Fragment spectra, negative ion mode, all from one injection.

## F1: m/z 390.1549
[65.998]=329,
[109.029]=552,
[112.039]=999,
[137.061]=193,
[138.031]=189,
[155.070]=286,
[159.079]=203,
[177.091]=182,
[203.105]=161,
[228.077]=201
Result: Peaks explained: 177.091 C11H13O2-, 155.070 C8H11O3-, 137.061 C8H9O2-, 112.039 C5H6NO2-, 109.029 C6H5O2-, 65.998 C3NO-. C20H24NO7-; most likely C20H25NO7 as [M-H]-. No structure assigned. RT = 106 s CE 30.

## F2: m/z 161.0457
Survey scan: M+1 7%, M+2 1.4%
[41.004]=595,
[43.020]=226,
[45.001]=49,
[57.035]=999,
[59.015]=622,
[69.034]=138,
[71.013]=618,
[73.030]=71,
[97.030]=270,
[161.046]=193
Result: Level 3: related to the [M-H]- ion of 2,3,4,5-tetrahydroxy-6-oxohexanoic acid, O=CC(O)C(O)C(O)C(O)C(=O)O, with -O2 (-31.9898 Da). 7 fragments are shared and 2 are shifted. Likely C6H10O5, observed as [M-H]-. The link is tentative. RT = 108 s CE 30.

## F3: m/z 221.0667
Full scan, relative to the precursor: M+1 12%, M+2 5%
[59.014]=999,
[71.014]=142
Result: Tentative composition C8H13O7-. RT = 108 s CE 30.
Candidates for C8H14O7 [M-H]-, with the chance of each: CC(=O)OCC(O)C1OC(O)C(O)C1O, p=10%; CC(=O)OCC1OC(O)C(O)C(O)C1O, p=10%; [(2S,3R,5S,6R)-2,3,4,5,6-pentahydroxycyclohexyl] acetate, CC(=O)OC1C(O)C(O)C(O)C(O)C1O, p=4%; CC(=O)OC1OC(C(O)CO)C(O)C1O, p=3%; not listed, p=73%

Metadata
Instrument: ABI Sciex 6600 TripleTOF
Preparation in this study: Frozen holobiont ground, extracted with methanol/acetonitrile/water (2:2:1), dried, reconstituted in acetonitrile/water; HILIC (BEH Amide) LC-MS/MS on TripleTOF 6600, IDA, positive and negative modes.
Sample metadata: method: HILIC, negative mode; run type: pooled QC; material: Holobiont; sample source: holobiont; chromatography: HILIC; ACQUITY UPLC BEH Amide (100 x 2.1mm,1.7um)
Project: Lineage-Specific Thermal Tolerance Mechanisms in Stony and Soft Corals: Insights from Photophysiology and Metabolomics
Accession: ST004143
